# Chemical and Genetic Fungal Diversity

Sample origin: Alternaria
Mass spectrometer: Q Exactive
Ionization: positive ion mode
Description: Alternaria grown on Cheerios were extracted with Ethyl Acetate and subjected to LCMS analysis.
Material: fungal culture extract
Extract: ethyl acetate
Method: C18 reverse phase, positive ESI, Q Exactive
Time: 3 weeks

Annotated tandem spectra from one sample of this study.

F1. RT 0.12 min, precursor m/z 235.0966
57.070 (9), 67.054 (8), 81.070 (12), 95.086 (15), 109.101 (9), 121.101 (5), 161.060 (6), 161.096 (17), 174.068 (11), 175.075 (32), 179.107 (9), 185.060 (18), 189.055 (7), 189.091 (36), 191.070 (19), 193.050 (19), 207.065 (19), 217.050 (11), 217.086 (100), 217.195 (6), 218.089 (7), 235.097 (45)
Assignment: Likely formula C13H14O4 ([M+H]+, ion C13H15O4+). Estimated probability 0.81.
Fragment ions: 57.070 = C4H9+; 67.054 = C5H7+; 81.070 = C6H9+; 95.086 = C7H11+; 161.060 = C10H9O2+ loss of C3H6O2; 161.096 = C11H13O+ loss of C2H2O3; 174.068 = C11H10O2+•; 175.075 = C11H11O2+ loss of C2H4O2; 179.107 = C11H15O2+ loss of C2O2; 185.060 = C12H9O2+ loss of CH6O2; 189.055 = C11H9O3+ loss of C2H6O; 189.091 = C12H13O2+ loss of CH2O2; 191.070 = C11H11O3+ loss of C2H4O; 193.050 = C10H9O4+ loss of C3H6; 207.065 = C11H11O4+ loss of C2H4; 217.086 = C13H13O3+ loss of H2O; 235.097 = precursor

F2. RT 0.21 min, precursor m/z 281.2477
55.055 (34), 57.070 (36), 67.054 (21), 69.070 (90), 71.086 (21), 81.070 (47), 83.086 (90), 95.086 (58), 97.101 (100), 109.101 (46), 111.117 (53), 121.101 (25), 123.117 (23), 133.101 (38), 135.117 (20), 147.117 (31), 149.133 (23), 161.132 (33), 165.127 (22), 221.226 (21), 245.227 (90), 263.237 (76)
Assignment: Composition C18H33O2+; not identified further. Class: Fatty Acyls. Estimated probability 1.00.
Fragment ions: 55.055 = C4H7+; 57.070 = C4H9+; 67.054 = C5H7+; 69.070 = C5H9+; 71.086 = C5H11+; 81.070 = C6H9+; 83.086 = C6H11+; 95.086 = C7H11+; 97.101 = C7H13+; 109.101 = C8H13+; 111.117 = C8H15+; 123.117 = C9H15+; 133.101 = C10H13+; 135.117 = C10H15+; 147.117 = C11H15+; 149.133 = C11H17+; 165.127 = C11H17O+; 221.226 = C16H29+ loss of C2H4O2; 245.227 = C18H29+ loss of 2 H2O; 263.237 = C18H31O+ loss of H2O

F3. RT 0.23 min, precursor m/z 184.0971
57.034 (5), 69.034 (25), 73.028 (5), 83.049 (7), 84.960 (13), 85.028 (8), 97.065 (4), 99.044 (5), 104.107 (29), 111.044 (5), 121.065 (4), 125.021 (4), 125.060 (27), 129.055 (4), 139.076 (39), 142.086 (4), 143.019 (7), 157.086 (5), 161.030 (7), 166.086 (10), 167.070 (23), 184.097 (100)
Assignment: Composition C9H14NO3+; not identified further. Estimated probability 0.99.
Fragment ions: 57.034 = C3H5O+; 69.034 = C4H5O+; 73.028 = C3H5O2+; 83.049 = C5H7O+; 85.028 = C4H5O2+ loss of C5H9NO; 97.065 = C6H9O+ loss of C3H5NO2; 99.044 = C5H7O2+ loss of C4H7NO; 111.044 = C6H7O2+ loss of C3H7NO; 121.065 = C8H9O+ loss of CH5NO2; 125.060 = C7H9O2+ loss of C2H5NO; 129.055 = C6H9O3+ loss of C3H5N; 139.076 = C8H11O2+ loss of CH3NO; 142.086 = C7H12NO2+ loss of C2H2O; 157.086 = C8H13O3+ loss of HCN; 166.086 = C9H12NO2+ loss of H2O; 167.070 = C9H11O3+ loss of NH3; 184.097 = precursor

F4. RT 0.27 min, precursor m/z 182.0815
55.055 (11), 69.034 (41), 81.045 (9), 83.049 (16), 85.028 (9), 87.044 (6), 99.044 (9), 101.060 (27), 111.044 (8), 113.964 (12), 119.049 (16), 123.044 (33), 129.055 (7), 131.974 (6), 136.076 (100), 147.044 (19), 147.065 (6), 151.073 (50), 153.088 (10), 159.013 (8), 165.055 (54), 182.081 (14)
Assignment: Tyrosine, NC(Cc1ccc(O)cc1)C(=O)O; C9H11NO3, [M+H]+. No standard was run. Estimated probability 1.00.
Fragment ions: 55.055 = C4H7+; 69.034 = C4H5O+; 83.049 = C5H7O+ loss of C4H5NO2; 85.028 = C4H5O2+ loss of C5H7NO; 87.044 = C4H7O2+ loss of C5H5NO; 99.044 = C5H7O2+ loss of C4H5NO; 101.060 = C5H9O2+ loss of C4H3NO; 111.044 = C6H7O2+ loss of C3H5NO; 119.049 = C8H7O+ loss of CH5NO2; 123.044 = C7H7O2+ loss of C2H5NO; 129.055 = C6H9O3+ loss of C3H3N; 136.076 = C8H10NO+ tyrosine immonium; 147.044 = C9H7O2+ loss of H2O + NH3; 165.055 = C9H9O3+ loss of NH3; 182.081 = precursor
Candidates for C9H11NO3 [M+H]+, with the chance of each: Tyrosine, NC(Cc1ccc(O)cc1)C(=O)O: 100%; other: 0%

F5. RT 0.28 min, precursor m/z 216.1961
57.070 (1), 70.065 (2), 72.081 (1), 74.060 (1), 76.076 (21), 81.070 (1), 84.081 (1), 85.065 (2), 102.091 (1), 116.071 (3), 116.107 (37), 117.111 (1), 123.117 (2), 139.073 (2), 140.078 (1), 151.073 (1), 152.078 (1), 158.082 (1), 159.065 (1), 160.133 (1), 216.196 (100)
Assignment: Likely formula C12H25NO2 ([M+H]+, ion C12H26NO2+). Estimated probability 0.97.
Fragment ions: 70.065 = C4H8N+; 76.076 = C3H10NO+; 85.065 = C5H9O+; 116.071 = C5H10NO2+; 116.107 = C6H14NO+; 123.117 = C9H15+ loss of C3H11NO2; 216.196 = precursor
Candidates for C12H25NO2 [M+H]+, with the chance of each: 1-(2-hydroxypropyl)-2,2,6,6-tetramethylpiperidin-4-ol, CC(O)CN1C(C)(C)CC(O)CC1(C)C: 30%; 1-(3-hydroxypropyl)-2,2,6,6-tetramethylpiperidin-4-ol, CC1(C)CC(O)CC(C)(C)N1CCCO (in silico): 8%; 1-(2-methoxyethyl)-2,2,6,6-tetramethylpiperidin-4-ol, COCCN1C(C)(C)CC(O)CC1(C)C: 4%; other: 58%

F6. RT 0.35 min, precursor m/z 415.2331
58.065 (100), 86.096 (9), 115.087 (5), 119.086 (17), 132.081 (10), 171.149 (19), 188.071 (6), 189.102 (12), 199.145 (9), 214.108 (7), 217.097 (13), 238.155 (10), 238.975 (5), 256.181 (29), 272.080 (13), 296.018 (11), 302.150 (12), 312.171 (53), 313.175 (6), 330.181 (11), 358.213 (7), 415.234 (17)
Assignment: Tentative: Tentoxin (C22H30N4O4, [M+H]+), CC(C)CC1NC(=O)C(C)N(C)C(=O)CNC(=O)C(=Cc2ccccc2)N(C)C1=O, or a close isomer.
Fragment ions: 58.065 = C3H8N+; 86.096 = C5H12N+; 115.087 = C5H11N2O+; 132.081 = C9H10N+; 171.149 = C9H19N2O+; 188.071 = C11H10NO2+; 189.102 = C11H13N2O+; 199.145 = C10H19N2O2+; 217.097 = C12H13N2O2+; 238.155 = C12H20N3O2+; 256.181 = C16H22N3+; 302.150 = C16H20N3O3+; 312.171 = C18H22N3O2+; 330.181 = C18H24N3O3+ loss of C4H7NO; 358.213 = C20H28N3O3+ loss of C2H3NO; 415.234 = precursor

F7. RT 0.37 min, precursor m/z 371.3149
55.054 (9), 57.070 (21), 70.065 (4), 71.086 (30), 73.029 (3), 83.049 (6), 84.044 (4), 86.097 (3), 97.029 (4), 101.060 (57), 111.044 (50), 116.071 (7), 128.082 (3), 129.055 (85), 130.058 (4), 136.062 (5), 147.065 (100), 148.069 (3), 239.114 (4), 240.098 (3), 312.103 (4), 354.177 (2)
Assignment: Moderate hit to Di(2-ethylhexyl) adipate, CCCCC(CC)COC(=O)CCCCC(=O)OCC(CC)CCCC; C22H42O4 as [M+H]+. The formula is firmer than the structure. Belongs to Fatty Acyls.
Fragment ions: 55.054 = C4H7+; 57.070 = C4H9+; 71.086 = C5H11+; 83.049 = C5H7O+; 101.060 = C5H9O2+; 111.044 = C6H7O2+; 129.055 = C6H9O3+; 147.065 = C6H11O4+

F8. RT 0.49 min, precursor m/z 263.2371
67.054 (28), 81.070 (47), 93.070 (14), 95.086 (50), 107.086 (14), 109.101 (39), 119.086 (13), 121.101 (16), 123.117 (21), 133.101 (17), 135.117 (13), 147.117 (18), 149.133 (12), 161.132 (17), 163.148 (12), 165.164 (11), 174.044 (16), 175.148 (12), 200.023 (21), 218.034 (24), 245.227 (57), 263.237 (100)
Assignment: Composition C18H31O+; not identified further. Class: Fatty Acyls. Estimated probability 1.00.
Fragment ions: 67.054 = C5H7+; 81.070 = C6H9+; 93.070 = C7H9+; 95.086 = C7H11+; 107.086 = C8H11+; 109.101 = C8H13+; 119.086 = C9H11+; 123.117 = C9H15+; 133.101 = C10H13+; 135.117 = C10H15+; 147.117 = C11H15+; 149.133 = C11H17+; 161.132 = C12H17+; 163.148 = C12H19+; 165.164 = C12H21+ loss of C6H10O; 175.148 = C13H19+ loss of C5H12O; 245.227 = C18H29+ loss of H2O; 263.237 = precursor

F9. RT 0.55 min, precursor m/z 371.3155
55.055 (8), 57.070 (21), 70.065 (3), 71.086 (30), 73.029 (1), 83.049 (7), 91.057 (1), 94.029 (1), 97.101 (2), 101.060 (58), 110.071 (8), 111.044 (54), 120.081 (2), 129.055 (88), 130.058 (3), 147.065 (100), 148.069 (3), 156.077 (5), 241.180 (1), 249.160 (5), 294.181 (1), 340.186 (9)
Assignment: Putatively Di(2-ethylhexyl) adipate (C22H42O4, [M+H]+): CCCCC(CC)COC(=O)CCCCC(=O)OCC(CC)CCCC.
Fragment ions: 55.055 = C4H7+; 57.070 = C4H9+ (*CCCC); 71.086 = C5H11+; 83.049 = C5H7O+; 101.060 = C5H9O2+; 111.044 = C6H7O2+; 129.055 = C6H9O3+; 147.065 = C6H11O4+

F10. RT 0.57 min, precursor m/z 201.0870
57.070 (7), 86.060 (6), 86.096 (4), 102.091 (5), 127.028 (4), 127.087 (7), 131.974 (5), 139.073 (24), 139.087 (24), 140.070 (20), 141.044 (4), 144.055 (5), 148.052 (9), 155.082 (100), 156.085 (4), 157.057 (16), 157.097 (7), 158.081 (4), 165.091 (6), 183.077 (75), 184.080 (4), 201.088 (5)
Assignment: Likely formula C8H12N2O4 ([M+H]+, ion C8H13N2O4+). Estimated probability 0.75.
Fragment ions: 57.070 = C4H9+; 86.060 = C4H8NO+; 102.091 = C5H12NO+ loss of C3HNO3; 127.087 = C6H11N2O+ loss of C2H2O3; 139.087 = C7H11N2O+ loss of CH2O3; 140.070 = C7H10NO2+ loss of CH3NO2; 155.082 = C7H11N2O2+ loss of CH2O2; 157.097 = C7H13N2O2+ loss of CO2; 183.077 = C8H11N2O3+ loss of H2O; 201.088 = precursor

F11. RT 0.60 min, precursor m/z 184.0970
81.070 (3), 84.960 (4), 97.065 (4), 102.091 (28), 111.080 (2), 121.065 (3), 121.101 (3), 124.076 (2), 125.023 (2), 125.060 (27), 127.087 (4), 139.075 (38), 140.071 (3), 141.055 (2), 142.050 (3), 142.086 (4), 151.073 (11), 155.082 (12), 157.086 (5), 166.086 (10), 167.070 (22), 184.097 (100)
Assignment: Composition C9H14NO3+; not identified further. Estimated probability 0.99.
Fragment ions: 81.070 = C6H9+; 97.065 = C6H9O+ loss of C3H5NO2; 102.091 = C5H12NO+ loss of C4H2O2; 111.080 = C7H11O+ loss of C2H3NO2; 121.065 = C8H9O+ loss of CH5NO2; 124.076 = C7H10NO+ loss of C2H4O2; 125.023 = C6H5O3+ loss of C3H9N; 125.060 = C7H9O2+ loss of C2H5NO; 139.075 = C8H11O2+ loss of CH3NO; 140.071 = C7H10NO2+ loss of C2H4O; 141.055 = C7H9O3+ loss of C2H5N; 142.050 = C6H8NO3+ loss of C3H6; 142.086 = C7H12NO2+ loss of C2H2O; 157.086 = C8H13O3+ loss of HCN; 166.086 = C9H12NO2+ loss of H2O; 167.070 = C9H11O3+ loss of NH3; 184.097 = precursor

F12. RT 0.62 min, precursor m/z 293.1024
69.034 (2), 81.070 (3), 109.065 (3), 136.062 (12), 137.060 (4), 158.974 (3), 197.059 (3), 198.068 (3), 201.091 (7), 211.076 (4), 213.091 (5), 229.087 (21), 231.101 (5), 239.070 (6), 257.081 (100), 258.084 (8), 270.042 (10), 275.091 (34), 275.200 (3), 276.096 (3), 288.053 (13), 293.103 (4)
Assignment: C15H16O6, [M+H]+: Altenuene or an isomer (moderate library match). COc1cc(O)c2c(c1)C1=CC(O)C(O)CC1(C)OC2=O.
Fragment ions: 69.034 = C4H5O+; 197.059 = C13H9O2+ loss of C2H8O4; 201.091 = C13H13O2+ loss of C2H4O4; 211.076 = C14H11O2+ loss of CH6O4; 213.091 = C14H13O2+ loss of CH4O4; 229.087 = C14H13O3+ loss of CH2O2 + H2O; 231.101 = C14H15O3+ loss of CH2O3; 239.070 = C15H11O3+ loss of 3 H2O; 257.081 = C15H13O4+ loss of 2 H2O; 275.091 = C15H15O5+ loss of H2O; 293.103 = precursor
